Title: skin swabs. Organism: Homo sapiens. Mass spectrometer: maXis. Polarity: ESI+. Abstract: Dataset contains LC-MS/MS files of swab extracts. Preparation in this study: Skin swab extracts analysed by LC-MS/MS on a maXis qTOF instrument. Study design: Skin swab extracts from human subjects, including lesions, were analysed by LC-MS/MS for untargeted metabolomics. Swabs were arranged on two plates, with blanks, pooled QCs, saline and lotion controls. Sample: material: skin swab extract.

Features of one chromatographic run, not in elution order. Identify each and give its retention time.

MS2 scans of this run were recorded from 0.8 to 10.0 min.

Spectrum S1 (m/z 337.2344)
109.103	10%
123.116	22% "C9H15+"
135.118	10% "C10H15+"
137.132	10% "C10H17+"
147.119	12% "C11H15+"
161.133	8% "C12H17+"
173.130	9%
187.150	7% "C14H19+"
189.163	8% "C14H21+"
191.146	8%
193.124	26%
194.124	7%
199.145	12%
201.164	8% "C15H21+"
203.181	7% "C15H23+"
217.124	7%
229.193	10% "C17H25+"
245.226	84% "C18H29+"
246.230	17%
255.209	36% "C19H27+"
256.216	7%
257.232	9%
271.210	16%
273.222	89% "C19H29O+"
274.223	21%
289.209	7%
291.233	92% "C19H31O2+"
292.239	14%
301.216	64% "C20H29O2+"
302.218	21%
317.210	24%
318.214	18%
319.226	100% "C20H31O3+"
320.229	28%
335.220	19%
337.236	71% "C20H33O4+ (precursor)"
Spectrum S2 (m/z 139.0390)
93.034	1% "C6H5O+"
95.050	12% "C6H7O+"
121.029	12% "C7H5O2+"
121.048	2%
122.034	1%
139.039	100% "C7H7O3+ (precursor)"
Spectrum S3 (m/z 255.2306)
93.067	15%
95.086	16% "C7H11+"
97.066	14% "C6H9O+"
97.101	11% "C7H13+"
101.062	9%
107.084	14% "C8H11+"
111.081	11% "C7H11O+"
111.116	15% "C8H15+"
121.098	11%
123.113	25%
124.121	12%
125.097	11% "C8H13O+"
129.091	19% "C7H13O2+"
135.121	29%
139.112	16% "C9H15O+"
143.103	9%
150.136	13%
155.148	12%
157.138	11%
163.149	25%
167.142	41% "C11H19O+"
171.135	13%
181.163	15%
185.154	28% "C11H21O2+"
186.154	10%
187.989	11%
195.211	11% "C14H27+"
197.230	13%
199.167	17% "C12H23O2+"
199.195	13%
214.190	14%
219.209	55% "C16H27+"
220.212	11%
237.221	100% "C16H29O+"
238.229	17%
255.231	30% "C16H31O2+ (precursor)"
Spectrum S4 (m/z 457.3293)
89.060	14%
121.103	21%
133.104	11%
139.079	10%
147.119	13%
153.079	11%
161.137	17%
167.110	17%
174.138	21%
175.112	11% "C12H15O+"
175.148	13% "C13H19+"
187.060	12%
187.148	88% "C14H19+"
189.165	17% "C14H21+"
201.166	37% "C15H21+"
203.180	31% "C15H23+"
205.162	22%
212.027	11%
223.168	17% "C14H23O2+"
235.174	28%
241.199	14%
247.168	65% "C16H23O2+"
297.222	15% "C21H29O+"
309.268	12%
323.200	15%
371.234	12%
375.305	12% "C28H39+"
393.314	77% "C28H41O+"
394.315	16%
411.327	100% "C28H43O2+"
412.331	32%
413.325	13%
422.307	19%
439.330	43%
440.336	15%
457.332	89% "C29H45O4+ (precursor)"
Spectrum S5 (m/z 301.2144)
93.076	5%
95.085	8% "C7H11+"
107.087	7% "C8H11+"
109.101	7% "C8H13+"
123.117	20% "C9H15+"
131.091	5%
133.100	12% "C10H13+"
135.117	6% "C10H15+"
143.086	7% "C11H11+"
144.089	9%
157.101	9% "C12H13+"
161.136	5%
173.134	15% "C13H17+"
176.120	6%
179.107	5% "C11H15O2+"
185.132	5% "C14H17+"
199.147	5% "C15H19+"
200.146	8%
205.080	6%
216.180	7%
218.948	9%
227.141	6% "C16H19O+"
227.181	11% "C17H23+"
233.024	5%
239.246	8%
240.165	7%
241.193	5% "C18H25+"
253.197	5% "C19H25+"
255.211	81% "C19H27+"
256.220	8%
257.222	6%
273.218	6% "C19H29O+"
283.201	20%
284.205	5%
291.825	5%
301.217	100% "C20H29O2+ (precursor)"
Spectrum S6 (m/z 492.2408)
89.062	9%
104.079	4%
121.068	4%
131.106	4%
133.087	13% "C6H13O3+"
135.108	4%
149.020	4%
175.092	5%
177.111	8% "C8H17O4+"
188.100	4%
190.114	4%
193.050	100% "C10H9O4+"
194.053	6%
232.124	4%
237.078	47%
238.083	9%
256.120	4% "C12H18NO5+"
276.157	4%
281.099	9%
305.159	5% "C14H25O7+"
309.187	5%
408.221	4%
435.226	4%
436.760	4%
453.223	4%
457.212	6%
473.312	5%
473.780	5%
475.216	76% "C22H35O11+"
476.216	13% "C21H34NO11+"
477.283	4%
480.804	6%
483.279	10%
484.271	5%
489.348	7%
492.246	34% "C22H38NO11+ (precursor)"
Spectrum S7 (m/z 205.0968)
76.077	3%
113.952	2%
115.976	2%
130.061	3%
132.082	7% "C9H10N+"
144.079	3% "C10H10N+"
146.060	24% "C9H8NO+"
159.092	4% "C10H11N2+"
170.063	4%
170.120	4%
174.110	2%
175.115	2%
186.112	4%
188.071	100% "C11H10NO2+"
188.126	4%
189.072	12%
205.099	27%
Spectrum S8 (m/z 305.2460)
95.084	1%
109.102	3% "C8H13+"
121.100	2%
123.118	1%
125.134	2%
135.116	5% "C10H15+"
147.117	1%
149.133	6% "C11H17+"
151.148	2%
161.132	2%
163.147	2%
175.147	3%
177.164	4% "C13H21+"
178.168	2%
181.124	4% "C11H17O2+"
189.162	3% "C14H21+"
203.178	5% "C15H23+"
259.242	65% "C19H31+"
260.246	13%
269.223	2%
287.237	13% "C20H31O+"
288.245	3%
305.247	100% "C20H33O2+ (precursor)"
Spectrum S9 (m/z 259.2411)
81.070	1%
83.088	1%
93.070	1% "C7H9+"
95.087	3% "C7H11+"
97.102	7% "C7H13+"
98.105	1%
105.071	1%
107.086	3% "C8H11+"
108.093	1%
109.103	7% "C8H13+"
119.087	1%
121.102	1% "C9H13+"
123.117	3% "C9H15+"
125.132	4% "C9H17+"
133.100	1% "C10H13+"
135.118	11% "C10H15+"
136.121	1%
147.118	1% "C11H15+"
149.132	4% "C11H17+"
151.145	1%
161.143	1%
162.135	1%
163.150	15% "C12H19+"
163.178	1%
164.151	3%
175.149	2% "C13H19+"
177.164	22% "C13H21+"
178.168	3%
189.165	12% "C14H21+"
190.166	1%
191.183	1%
203.149	1%
203.181	17% "C15H23+"
204.182	2%
259.242	100% "C19H31+ (precursor)"
Spectrum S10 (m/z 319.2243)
95.087	21% "C7H11+"
97.067	5%
107.071	6% "C4H11O3+"
149.092	11%
149.131	7% "C11H17+"
150.098	5%
154.136	9%
159.082	7% "C11H11O+"
161.131	6% "C12H17+"
163.106	6%
169.124	7% "C10H17O2+"
189.126	6% "C13H17O+"
191.143	12% "C13H19O+"
193.120	10% "C12H17O2+"
194.125	8%
195.102	6% "C11H15O3+"
197.135	6%
201.164	16% "C15H21+"
204.182	6%
212.237	6%
225.152	6%
236.153	7%
241.161	6% "C17H21O+"
243.207	6%
253.198	7%
255.204	13%
257.223	12% "C19H29+"
267.206	6%
271.214	16%
272.212	9%
273.220	53% "C19H29O+"
301.216	15% "C20H29O2+"
303.231	42%
304.243	7%
317.208	39%
319.223	100% "C20H31O3+ (precursor)"
Spectrum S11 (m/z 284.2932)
85.102	100% "C6H13+"
88.082	10%
99.119	29%
113.135	17%
127.147	10% "C9H19+"
141.158	9%
167.180	13% "C12H23+"
186.062	10%
210.957	2%
225.252	6%
239.867	8%
244.244	12%
267.278	13%
268.763	4%
282.278	7%
284.291	9% "C18H38NO+ (precursor)"
Spectrum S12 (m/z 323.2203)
93.071	3% "C7H9+"
133.072	2%
134.112	2%
145.102	2%
157.104	2%
161.132	6% "C12H17+"
163.116	2%
169.121	2%
173.132	33% "C13H17+"
173.159	2%
174.138	3%
177.134	2%
185.133	2%
191.143	2%
199.151	2%
201.123	2%
203.112	2%
219.139	2%
221.152	2%
225.155	2%
241.195	12% "C18H25+"
242.201	4%
243.210	2%
254.066	2%
259.205	62% "C18H27O+"
260.211	11%
261.213	3%
277.216	7% "C18H29O2+"
278.223	3%
287.198	11% "C19H27O2+"
288.207	4%
305.212	25% "C19H29O3+"
306.217	7%
307.210	2%
321.201	3%
323.222	100% "C19H31O4+ (precursor)"
Spectrum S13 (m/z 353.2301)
107.083	2%
121.102	6% "C9H13+"
123.112	2%
139.116	3%
159.116	2%
161.083	3%
173.135	6%
175.140	2%
187.147	8% "C14H19+"
188.153	4%
193.122	5% "C12H17O2+"
197.133	2%
207.137	12% "C13H19O2+"
209.138	3%
215.182	2%
219.140	5% "C14H19O2+"
227.189	2%
243.209	34% "C18H27+"
244.219	11%
253.197	4%
261.225	7%
262.218	3%
271.205	17% "C19H27O+"
272.206	6%
273.217	3%
289.216	100% "C19H29O2+"
290.216	22%
299.199	5% "C20H27O2+"
307.228	4% "C19H31O3+"
307.285	2%
308.232	3%
317.212	6% "C20H29O3+"
335.223	60% "C20H31O4+"
336.226	12%
351.220	3%
353.232	7% "C20H33O5+ (precursor)"
Spectrum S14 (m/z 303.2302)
85.067	3%
105.068	3% "C8H9+"
107.069	3%
109.100	6% "C8H13+"
111.124	4%
121.100	5% "C9H13+"
123.117	14% "C9H15+"
124.125	5%
135.113	8%
146.105	4%
147.121	6%
149.134	11% "C11H17+"
151.111	4% "C10H15O+"
161.105	3%
171.119	7% "C13H15+"
173.141	3%
179.108	9% "C11H15O2+"
180.117	3%
187.146	3%
193.124	6% "C12H17O2+"
195.122	3%
201.164	21% "C15H21+"
210.029	3%
215.193	4%
227.179	4% "C17H23+"
233.155	3% "C15H21O2+"
247.165	5%
257.224	25% "C19H29+"
257.262	3%
258.230	6%
267.219	4%
285.219	12% "C20H29O+"
285.266	3%
301.167	3%
301.218	9%
303.232	100% "C20H31O2+ (precursor)"
Spectrum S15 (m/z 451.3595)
85.107	5%
89.060	26%
97.099	4%
99.116	3% "C7H15+"
113.131	5% "C8H17+"
133.087	42%
133.117	3%
134.086	3%
151.075	4% "C9H11O2+"
151.134	3%
170.200	4%
177.111	27%
178.114	10%
195.120	6%
213.222	8% "C14H29O+"
239.151	14% "C10H23O6+"
254.261	3%
255.256	3%
257.247	27% "C16H33O2+"
258.249	4%
261.194	3%
283.176	36% "C12H27O7+"
284.175	6%
301.273	11% "C18H37O3+"
302.277	4%
329.223	4%
407.298	4% "C21H43O7+"
407.341	19%
408.337	5%
414.233	4%
414.962	3%
415.314	3%
433.171	3%
449.271	5%
449.301	4%
451.362	100% "C24H51O7+ (precursor)"
Spectrum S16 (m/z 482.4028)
89.060	6%
111.082	2%
133.087	15%
135.115	2%
154.999	2%
177.113	18%
185.193	4%
207.014	3%
221.137	2%
229.218	2%
239.146	5%
283.176	100% "C12H27O7+"
284.180	19%
400.223	3%
401.232	6%
402.237	2%
442.262	2%
465.379	12% "C25H53O7+"
466.390	5%
482.405	41% "C25H56NO7+ (precursor)"
Spectrum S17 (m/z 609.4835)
135.118	3%
175.148	3%
177.167	3%
181.123	4% "C11H17O2+"
189.165	3%
203.180	3%
259.243	100% "C19H31+"
260.246	15%
287.238	7% "C20H31O+"
304.262	2%
305.247	38% "C20H33O2+"
306.250	8%
307.256	2%
346.275	3%
606.391	4%
607.385	2%
Spectrum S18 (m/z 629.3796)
187.112	16% "C13H15O+"
269.188	3%
315.195	100% "C20H27O3+"
316.198	19%
319.226	7% "C20H31O3+"

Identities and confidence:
S1 (337.2344): C20H33O4+; most likely C20H32O4 as [M+H]+. No structure assigned. Confidence 0.98. RT 4.8 min.
S2 (139.0390): Ion formula C7H7O3+; adduct and structure open. Confidence 0.98. RT 4.2 min.
S3 (255.2306): Ion formula C16H31O2+; adduct and structure open. Class: Lactones. RT 7.2 min.
S4 (457.3293): Ion formula C29H45O4+; adduct and structure open. RT 5.5 min.
S5 (301.2144): Ion formula C20H29O2+; adduct and structure open. Class: Prenol lipids. RT 5.2 min.
S6 (492.2408): Ion formula C22H38NO11+; adduct and structure open. Class: Benzene and substituted derivatives. Confidence 0.95. RT 3.4 min.
S7 (205.0968): [M+H]+ of Tryptophan (C11H12N2O2); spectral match. NC(Cc1c[nH]c2ccccc12)C(=O)O The spectrum does not separate it from O=C(O)CNCc1c[nH]c2ccccc12. (Organoheterocyclic compounds > Indoles and derivatives). RT 1.3 min.
S8 (305.2460): Best ion formula, uncertain: C20H33O2+. Confidence 0.80. RT 7.3 min.
S9 (259.2411): Ion formula C19H31+; adduct and structure open. Confidence 1.00. RT 7.3 min.
S10 (319.2243): Ion formula C20H31O3+; adduct and structure open. Confidence 0.92. RT 5.9 min.
Possible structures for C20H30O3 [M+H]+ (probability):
  Isosteviol, CC12CCC3C(CCC4C(C)(C(=O)O)CCCC34C)(CC1=O)C2: 24%
  none of these: 76%
S11 (284.2932): Ion formula C18H38NO+; adduct and structure open. Confidence 0.94. RT 8.0 min.
S12 (323.2203): Best ion formula, uncertain: C19H31O4+. Confidence 0.79. RT 4.8 min.
S13 (353.2301): Ion formula C20H33O5+; adduct and structure open. Confidence 1.00. RT 4.5 min.
S14 (303.2302): Ion formula C20H31O2+; adduct and structure open. Class: Prenol lipids. RT 5.3 min.
S15 (451.3595): C24H51O7+; most likely C24H50O7 as [M+H]+. No structure assigned. Class: Organooxygen compounds. RT 6.7 min.
Possible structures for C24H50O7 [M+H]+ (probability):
  Hexaethylene glycol monododecyl ether, CCCCCCCCCCCCOCCOCCOCCOCCOCCOCCO: 46%
  none of these: 54%
S16 (482.4028): C25H56NO7+; most likely C25H52O7 as [M+NH4]+. No structure assigned. RT 7.0 min.
Possible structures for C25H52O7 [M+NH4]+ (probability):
  CCCCCCCCCCCCCOCCOCCOCCOCCOCCOCCO: 30%
  CCCCCCCCCCCC(C)OCCOCCOCCOCCOCCOCCO (in silico): 6%
  CCCCCCC(CCCCC)COCCOCCOCCOCCOCCOCCO: 3%
  none of these: 61%
S17 (609.4835): Ion formula C40H65O4+; adduct and structure open. RT 7.3 min.
Possible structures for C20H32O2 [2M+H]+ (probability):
  8(14)-Abietenic acid, CC(C)C1C=C2CCC3C(C)(C(=O)O)CCCC3(C)C2CC1: 30%
  Dihydroisopimaric acid, CCC1(C)CCC2C(=CCC3C(C)(C(=O)O)CCCC23C)C1: 11%
  CC(C)C1CCC2(C)C(CCC3C4(C)CCCC32OC4=O)C1: 7%
  none of these: 52%
S18 (629.3796): Ion formula C40H53O6+; adduct and structure open. Class: Prenol lipids. Confidence 0.96. RT 5.7 min.
